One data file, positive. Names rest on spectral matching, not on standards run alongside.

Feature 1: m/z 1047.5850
153.127 12
154.131 5
323.183 26 C16H28NaO5+
411.178 100 C22H28NaO6+
412.181 10
452.204 6
729.382 95
730.386 20
1047.586 55 C54H88NaO18+ precursor
Call: Neutral formula C54H88O18 ([M+Na]+); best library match Elaiophylin, SMILES CC1OC(O)(C(C)C(O)C(C)C2OC(=O)C=CC=CC(C)C(C(C)C(O)C(C)C3(O)CC(OC4CC(O)C(O)C(C)O4)C(CC)C(C)O3)OC(=O)C=CC=CC2C)CC(OC2CC(O)C(O)C(C)O2)C1CC. Eluted at 414 s.

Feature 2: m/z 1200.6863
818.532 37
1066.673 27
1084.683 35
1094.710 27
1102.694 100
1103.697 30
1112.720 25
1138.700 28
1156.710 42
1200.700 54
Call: No confident match or formula. Eluted at 367 s.

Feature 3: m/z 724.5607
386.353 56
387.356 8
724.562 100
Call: Unassigned. Eluted at 379 s.

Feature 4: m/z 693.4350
107.086 18 C8H11+
121.101 30 C9H13+
123.080 20 C8H11O+
125.096 18 C8H13O+
149.096 37 C10H13O+
153.128 100 C10H17O+
177.091 80 C11H13O2+
195.102 18 C11H15O3+
551.503 30
552.507 24
Call: Composition C42H61O8+; not identified further. Estimated probability 0.99. Eluted at 416 s.

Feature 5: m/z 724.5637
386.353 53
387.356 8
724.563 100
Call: No confident match or formula. Eluted at 401 s.

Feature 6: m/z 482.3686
101.096 6 C6H13O+
115.075 36 C6H11O2+
117.091 15 C6H13O2+
157.122 100 C9H17O2+
158.126 5
175.133 7 C9H19O3+
215.164 6 C12H23O3+
341.269 10
Call: Likely formula C24H48O8 ([M+NH4]+, ion C24H52NO8+). Likely class: Organooxygen compounds. Estimated probability 0.97. Eluted at 391 s.
Structure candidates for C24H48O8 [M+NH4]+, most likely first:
  C=CCOCC(C)OCC(C)OCC(C)OCC(C)OCC(C)OCC(C)OCC(C)O (in silico) (0.17)
  not listed (0.83)

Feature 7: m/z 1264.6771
518.323 69
521.333 34
596.232 37
709.315 46
727.326 21
804.450 24
892.417 49
910.426 100
1229.643 21 C57H89N12O18+ loss of H2O + NH3
1247.649 22 C57H91N12O19+ loss of NH3
Call: Composition C57H94N13O19+; not identified further. Another ion of the same compound would help confirm this. Estimated probability 0.95. Eluted at 421 s.

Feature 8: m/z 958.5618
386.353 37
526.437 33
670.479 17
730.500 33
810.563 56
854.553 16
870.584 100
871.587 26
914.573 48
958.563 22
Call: Unassigned. Eluted at 405 s.

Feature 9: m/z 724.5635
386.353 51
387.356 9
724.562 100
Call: Not annotated. Eluted at 388 s.

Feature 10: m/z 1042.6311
149.096 6 C10H13O+
153.127 100 C10H17O+
154.131 5
177.091 31 C11H13O2+
195.102 9 C11H15O3+
329.211 7 C21H29O3+
389.196 19 C22H29O6+
523.305 6
Call: C54H88O18, seen as [M+NH4]+. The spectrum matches Elaiophylin, C1=CC=CC(=O)OC(C(C)C(O)C(C)C2(O)CC(OC3CC(O)C(O)C(C)O3)C(CC)C(C)O2)C(C)C=CC=CC(=O)OC(C(C)C(O)C(C)C2(O)CC(OC3CC(O)C(O)C(C)O3)C(CC)C(C)O2)C1C (MSI level 2). Belongs to Phenylpropanoids and polyketides > Macrolides and analogues. Eluted at 417 s.

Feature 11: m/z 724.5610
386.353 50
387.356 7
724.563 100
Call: Not annotated. Eluted at 400 s.

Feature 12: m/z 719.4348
107.086 1 C8H11+
109.065 10 C7H9O+
109.101 1 C8H13+
167.107 2 C10H15O2+
461.288 2 C25H42NaO6+
577.519 3
578.523 2
701.423 7 C38H62NaO10+ loss of H2O
702.426 2
719.434 100 C38H64NaO11+ precursor
Call: Likely formula C38H64O11 ([M+Na]+, ion C38H64NaO11+). Another ion of the same compound would help confirm this. Estimated probability 0.92. Eluted at 440 s.

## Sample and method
Organism: Streptomyces sp.
MS platform: Q Exactive
Preparation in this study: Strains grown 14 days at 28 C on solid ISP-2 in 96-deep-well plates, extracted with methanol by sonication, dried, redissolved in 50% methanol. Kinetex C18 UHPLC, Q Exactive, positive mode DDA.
This injection: material: culture extract; extract: methanol; method: C18 reversed phase, positive mode DDA, Q Exactive; medium: ISP-2 agar; time: 14 days
Title: 100 actinobacteria strains in ISP-2 media
